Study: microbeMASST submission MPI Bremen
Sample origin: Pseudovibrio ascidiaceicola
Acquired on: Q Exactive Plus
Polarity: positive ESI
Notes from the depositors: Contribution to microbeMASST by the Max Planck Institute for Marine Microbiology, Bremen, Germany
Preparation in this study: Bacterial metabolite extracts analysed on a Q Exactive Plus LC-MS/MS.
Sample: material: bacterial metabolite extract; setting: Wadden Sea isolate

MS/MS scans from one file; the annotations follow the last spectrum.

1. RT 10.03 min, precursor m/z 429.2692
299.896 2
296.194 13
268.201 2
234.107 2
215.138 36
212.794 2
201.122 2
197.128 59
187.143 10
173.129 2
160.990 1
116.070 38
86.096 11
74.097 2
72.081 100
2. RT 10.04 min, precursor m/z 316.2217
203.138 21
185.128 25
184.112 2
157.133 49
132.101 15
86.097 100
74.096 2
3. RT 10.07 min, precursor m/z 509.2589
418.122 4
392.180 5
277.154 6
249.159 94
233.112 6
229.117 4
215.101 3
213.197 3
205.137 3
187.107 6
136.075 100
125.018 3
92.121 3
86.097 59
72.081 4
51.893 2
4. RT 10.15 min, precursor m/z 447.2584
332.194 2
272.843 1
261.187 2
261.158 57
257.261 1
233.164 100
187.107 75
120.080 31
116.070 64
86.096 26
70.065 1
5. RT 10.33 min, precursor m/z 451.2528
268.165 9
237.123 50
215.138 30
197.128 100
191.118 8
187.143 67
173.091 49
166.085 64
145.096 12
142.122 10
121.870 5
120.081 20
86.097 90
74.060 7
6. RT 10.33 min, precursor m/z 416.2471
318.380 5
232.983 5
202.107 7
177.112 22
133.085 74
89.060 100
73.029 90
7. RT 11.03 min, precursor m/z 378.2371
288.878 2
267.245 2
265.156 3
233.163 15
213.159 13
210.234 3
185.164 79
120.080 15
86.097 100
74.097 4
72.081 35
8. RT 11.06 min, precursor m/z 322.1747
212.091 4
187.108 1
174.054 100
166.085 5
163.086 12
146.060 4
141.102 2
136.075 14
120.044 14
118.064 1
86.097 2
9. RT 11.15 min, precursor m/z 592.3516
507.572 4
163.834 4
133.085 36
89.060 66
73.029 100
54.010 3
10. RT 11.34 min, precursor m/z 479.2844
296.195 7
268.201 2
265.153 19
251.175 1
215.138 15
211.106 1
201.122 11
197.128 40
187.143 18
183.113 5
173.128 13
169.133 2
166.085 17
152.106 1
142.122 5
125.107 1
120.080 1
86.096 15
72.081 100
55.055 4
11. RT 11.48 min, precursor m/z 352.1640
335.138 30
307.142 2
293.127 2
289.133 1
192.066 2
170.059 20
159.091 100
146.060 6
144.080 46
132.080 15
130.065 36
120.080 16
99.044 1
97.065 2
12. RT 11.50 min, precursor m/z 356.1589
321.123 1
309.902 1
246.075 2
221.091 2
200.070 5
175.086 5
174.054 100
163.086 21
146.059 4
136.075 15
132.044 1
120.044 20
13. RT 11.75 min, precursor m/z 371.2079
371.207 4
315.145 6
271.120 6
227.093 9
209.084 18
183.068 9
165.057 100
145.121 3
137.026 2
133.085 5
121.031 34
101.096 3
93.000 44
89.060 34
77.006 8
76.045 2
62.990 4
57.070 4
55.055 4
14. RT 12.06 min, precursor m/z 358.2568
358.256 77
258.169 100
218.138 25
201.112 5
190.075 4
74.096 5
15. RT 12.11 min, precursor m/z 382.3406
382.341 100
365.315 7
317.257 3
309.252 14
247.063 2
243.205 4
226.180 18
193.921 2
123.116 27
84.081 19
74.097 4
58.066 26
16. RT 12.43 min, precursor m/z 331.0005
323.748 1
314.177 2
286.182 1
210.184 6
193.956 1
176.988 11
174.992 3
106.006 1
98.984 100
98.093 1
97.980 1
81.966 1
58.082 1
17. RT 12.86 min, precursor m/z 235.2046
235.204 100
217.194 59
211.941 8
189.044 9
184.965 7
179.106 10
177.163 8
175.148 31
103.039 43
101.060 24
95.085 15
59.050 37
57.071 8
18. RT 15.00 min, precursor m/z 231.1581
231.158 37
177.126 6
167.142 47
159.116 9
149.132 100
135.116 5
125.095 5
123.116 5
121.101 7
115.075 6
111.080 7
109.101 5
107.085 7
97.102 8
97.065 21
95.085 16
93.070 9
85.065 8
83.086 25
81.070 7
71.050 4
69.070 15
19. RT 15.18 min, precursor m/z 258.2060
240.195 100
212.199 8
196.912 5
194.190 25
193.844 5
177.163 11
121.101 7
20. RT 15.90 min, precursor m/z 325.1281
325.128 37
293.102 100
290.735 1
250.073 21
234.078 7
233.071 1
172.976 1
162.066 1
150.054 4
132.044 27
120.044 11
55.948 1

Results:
1 (429.2692): The ion is C20H37N4O6+.
Peaks: m/z 72.081 C4H10N+; m/z 86.096 C5H12N+; m/z 116.070 C5H10NO2+; m/z 187.143 C9H19N2O2+; m/z 197.128 C10H17N2O2+; m/z 215.138 C10H19N2O3+
2 (316.2217): Ion C15H30N3O4+, likely [M+H]+ of C15H29N3O4; structure open.
Possible structures for C15H29N3O4 [M+H]+ (probability): Leu-Ala-Leu, CC(C)CC(N)C(=O)NC(C)C(=O)NC(CC(C)C)C(=O)O (0.13); something else (0.87)
Peaks: m/z 86.097 C5H12N+; m/z 132.101 C6H14NO2+; m/z 157.133 C8H17N2O+; m/z 185.128 C9H17N2O2+; m/z 203.138 C9H19N2O3+
3 (509.2589): Ion C24H37N4O8+, likely [M+H]+ of C24H36N4O8; structure open.
Peaks: m/z 86.097 C5H12N+; m/z 136.075 C8H10NO+; m/z 187.107 C8H15N2O3+; m/z 233.112 C9H17N2O5+; m/z 249.159 C14H21N2O2+; m/z 277.154 C15H21N2O3+; m/z 392.180 C19H26N3O6+
4 (447.2584): Ion C23H35N4O5+, likely [M+H]+ of C23H34N4O5; structure open. Likely class: Polypeptides.
Possible structures for C23H34N4O5 [M+H]+ (probability): CCC(C)C(NC(=O)C(N)Cc1ccccc1)C(=O)N1CCCC1C(=O)NC(C)C(=O)O (in silico) (0.07); CC(C)CC(NC(=O)C(N)Cc1ccccc1)C(=O)N1CCCC1C(=O)NC(C)C(=O)O (in silico) (0.04); something else (0.89)
Peaks: m/z 86.096 C5H12N+; m/z 116.070 C5H10NO2+; m/z 120.080 C8H10N+; m/z 187.107 C8H15N2O3+; m/z 233.164 C14H21N2O+; m/z 261.158 C15H21N2O2+
5 (451.2528): The ion is C22H35N4O6+.
Peaks: m/z 74.060 C3H8NO+; m/z 86.097 C5H12N+; m/z 120.081 C8H10N+; m/z 142.122 C8H16NO+; m/z 145.096 C6H13N2O2+; m/z 166.085 C9H12NO2+; m/z 173.091 C7H13N2O3+; m/z 187.143 C9H19N2O2+; m/z 191.118 C11H15N2O+; m/z 197.128 C10H17N2O2+; m/z 215.138 C10H19N2O3+; m/z 237.123 C12H17N2O3+; m/z 268.165 C13H22N3O3+
6 (416.2471): Ion C17H38NO10+, likely [M+NH4]+ of C17H34O10; structure open.
Possible structures for C17H34O10 [M+NH4]+ (probability): O=COCCOCCOCCOCCOCCOCCOCCOCCO (in silico) (0.21); something else (0.79)
Peaks: m/z 73.029 C3H5O2+; m/z 89.060 C4H9O2+; m/z 133.085 C6H13O3+; m/z 177.112 C8H17O4+; m/z 202.107 C9H16NO4+
7 (378.2371): Ion C20H32N3O4+, likely [M+H]+ of C20H31N3O4; structure open. Likely class: Polypeptides.
Possible structures for C20H31N3O4 [M+H]+ (probability): Ile-Val-Phe, CCC(C)C(N)C(=O)NC(C(=O)NC(Cc1ccccc1)C(=O)O)C(C)C (0.44); Leu-Val-Phe, CC(C)CC(N)C(=O)NC(C(=O)NC(Cc1ccccc1)C(=O)O)C(C)C (0.04); Val-Ile-Phe, CCC(C)C(NC(=O)C(N)C(C)C)C(=O)NC(Cc1ccccc1)C(=O)O (0.03); something else (0.49)
Peaks: m/z 72.081 C4H10N+; m/z 86.097 C5H12N+; m/z 120.080 C8H10N+; m/z 185.164 C10H21N2O+; m/z 213.159 C11H21N2O2+; m/z 233.163 C14H21N2O+
8 (322.1747): Ion C16H24N3O4+, likely [M+H]+ of C16H23N3O4; structure open. Likely class: Carboxylic acids and derivatives.
Possible structures for C16H23N3O4 [M+H]+ (probability): CC(C)CC(NC(=O)C(N)CC(=O)c1ccccc1N)C(=O)O (in silico) (0.10); CCC(C)C(NC(=O)C(N)CC(=O)c1ccccc1N)C(=O)O (in silico) (0.08); something else (0.82)
Peaks: m/z 120.044 C7H6NO+; m/z 136.075 C8H10NO+; m/z 163.086 C9H11N2O+; m/z 166.085 C9H12NO2+; m/z 174.054 C10H8NO2+
9 (592.3516): Ion C25H54NO14+, likely [M+NH4]+ of C25H50O14; structure open.
Possible structures for C25H50O14 [M+NH4]+ (probability): O=COCCOCCOCCOCCOCCOCCOCCOCCOCCOCCOCCOCCO (in silico) (0.19); COC(=O)COCCOCCOCCOCCOCCOCCOCCOCCOCCOCCOCCO (0.05); O=C(O)CCOCCOCCOCCOCCOCCOCCOCCOCCOCCOCCOCCO (0.04); something else (0.72)
Peaks: m/z 73.029 C3H5O2+; m/z 89.060 C4H9O2+; m/z 133.085 C6H13O3+
10 (479.2844): Ion C24H39N4O6+, likely [M+H]+ of C24H38N4O6; structure open.
Peaks: m/z 72.081 C4H10N+; m/z 86.096 C5H12N+; m/z 142.122 C8H16NO+; m/z 166.085 C9H12NO2+; m/z 173.128 C8H17N2O2+; m/z 183.113 C9H15N2O2+; m/z 187.143 C9H19N2O2+; m/z 197.128 C10H17N2O2+; m/z 201.122 C9H17N2O3+; m/z 215.138 C10H19N2O3+; m/z 265.153 C14H21N2O3+; m/z 296.195 C15H26N3O3+
11 (352.1640): Level 2: Trp-Phe | C20H21N3O3 | [M+H]+ | NC(Cc1c[nH]c2ccccc12)C(=O)NC(Cc1ccccc1)C(=O)O.
Peaks: m/z 120.080 C8H10N+ phenylalanine immonium; m/z 130.065 C9H8N+ indolylmethyl (quinolinium); m/z 132.080 C9H10N+ (*Cc1c[nH]c2ccccc12); m/z 144.080 C10H10N+; m/z 146.060 C9H8NO+; m/z 159.091 C10H11N2+ tryptophan immonium; m/z 170.059 C11H8NO+; m/z 192.066 C10H10NO3+ (*C(=O)NC(Cc1ccccc1)C(=O)O); m/z 289.133 C19H17N2O+ (loss of CH5NO2); m/z 293.127 C18H17N2O2+ (loss of C2H5NO); m/z 307.142 C19H19N2O2+ (loss of CH3NO); m/z 335.138 C20H19N2O3+ (loss of NH3)
12 (356.1589): Ion C19H22N3O4+, likely [M+H]+ of C19H21N3O4; structure open.
Peaks: m/z 120.044 C7H6NO+; m/z 136.075 C8H10NO+; m/z 146.059 C9H8NO+; m/z 163.086 C9H11N2O+; m/z 174.054 C10H8NO2+; m/z 175.086 C10H11N2O+; m/z 200.070 C12H10NO2+
13 (371.2079): Ion C16H35O7S+, likely [M+H]+ of C16H34O7S; structure open.
Possible structures for C16H34O7S [M+H]+ (probability): CCCCOCCOCCOCCOCCOCCS(=O)(=O)CC (in silico) (0.19); something else (0.81)
Peaks: m/z 57.070 C4H9+; m/z 62.990 CH3OS+; m/z 77.006 C2H5OS+; m/z 89.060 C4H9O2+; m/z 93.000 C2H5O2S+; m/z 121.031 C4H9O2S+; m/z 133.085 C6H13O3+; m/z 165.057 C6H13O3S+; m/z 183.068 C6H15O4S+; m/z 209.084 C8H17O4S+; m/z 271.120 C10H23O6S+; m/z 315.145 C12H27O7S+ (loss of C4H8); m/z 371.207 C16H35O7S+ precursor
14 (358.2568): Ion C19H36NO5+, likely [M+H]+ of C19H35NO5; structure open.
Possible structures for C19H35NO5 [M+H]+ (probability): CCC(CC)(C(=O)OC)C(=O)OCCN1C(C)(C)CC(O)CC1(C)C (0.16); CCCCOC(=O)CCC(=O)OCCN1C(C)(C)CC(O)CC1(C)C (in silico) (0.13); something else (0.71)
Peaks: m/z 74.096 C4H12N+; m/z 201.112 C10H17O4+; m/z 218.138 C10H20NO4+; m/z 258.169 C13H24NO4+; m/z 358.256 C19H36NO5+ precursor
15 (382.3406): Ion C22H44N3O2+, likely [M+H]+ of C22H43N3O2; structure open.
Peaks: m/z 58.066 C3H8N+; m/z 74.097 C4H12N+; m/z 84.081 C5H10N+; m/z 123.116 C9H15+; m/z 226.180 C13H24NO2+; m/z 243.205 C13H27N2O2+; m/z 309.252 C18H33N2O2+ (loss of C4H11N); m/z 365.315 C22H41N2O2+ (loss of NH3); m/z 382.341 C22H44N3O2+ precursor
16 (331.0005): Not annotated.
17 (235.2046): The ion is C16H27O+.
Possible structures for C16H26O [M+H]+ (probability): CC(C)C1OC2CCCCC2C2=CCCCC21 (0.16); CCCC1OC2CCCCC2C2=CCCCC21 (0.07); 7-but-3-enyl-2,3,4,5,6,7,10,10a-octahydro-1H-heptalen-5a-ol, C=CCCC1C=CCC2CCCCCC2(O)C1 (0.05); something else (0.72)
Peaks: m/z 57.071 C4H9+; m/z 59.050 C3H7O+; m/z 95.085 C7H11+; m/z 175.148 C13H19+ (loss of C3H8O); m/z 177.163 C13H21+ (loss of C3H6O); m/z 217.194 C16H25+ (loss of H2O); m/z 235.204 C16H27O+ precursor
18 (231.1581): Ion C12H23O4+, likely [M+H]+ of C12H22O4; structure open.
Possible structures for C12H22O4 [M+H]+ (probability): Dodecanedioic acid, O=C(O)CCCCCCCCCCC(=O)O (0.39); something else (0.61)
Peaks: m/z 69.070 C5H9+; m/z 71.050 C4H7O+; m/z 81.070 C6H9+; m/z 83.086 C6H11+; m/z 85.065 C5H9O+; m/z 93.070 C7H9+; m/z 95.085 C7H11+; m/z 97.065 C6H9O+; m/z 97.102 C7H13+; m/z 107.085 C8H11+; m/z 109.101 C8H13+; m/z 111.080 C7H11O+; m/z 115.075 C6H11O2+; m/z 121.101 C9H13+; m/z 123.116 C9H15+; m/z 125.095 C8H13O+; m/z 135.116 C10H15+ (loss of C2H8O4); m/z 149.132 C11H17+ (loss of CH6O4); m/z 159.116 C12H15+ (loss of H8O4); m/z 167.142 C11H19O+ (loss of CH2O2 + H2O); m/z 177.126 C12H17O+ (loss of 3 H2O); m/z 231.158 C12H23O4+ precursor
19 (258.2060): Ion C14H28NO3+, likely [M+H]+ of C14H27NO3; structure open. Likely class: Fatty Acyls.
Possible structures for C14H27NO3 [M+H]+ (probability): 14-amino-14-oxotetradecanoic acid, NC(=O)CCCCCCCCCCCCC(=O)O (in silico) (0.12); 14-amino-7-oxotetradecanoic acid, NCCCCCCCC(=O)CCCCCC(=O)O (0.06); something else (0.82)
Peaks: m/z 121.101 C9H13+; m/z 177.163 C13H21+ (loss of CH7NO3); m/z 194.190 C13H24N+ (loss of CH2O2 + H2O); m/z 240.195 C14H26NO2+ (loss of H2O)
20 (325.1281): Best formula C17H16N4O3 as [M+H]+; not identified further.
Peaks: m/z 120.044 C7H6NO+; m/z 132.044 C8H6NO+; m/z 150.054 C8H8NO2+; m/z 250.073 C15H10N2O2+•; m/z 293.102 C16H13N4O2+ (loss of CH4O); m/z 325.128 C17H17N4O3+ precursor
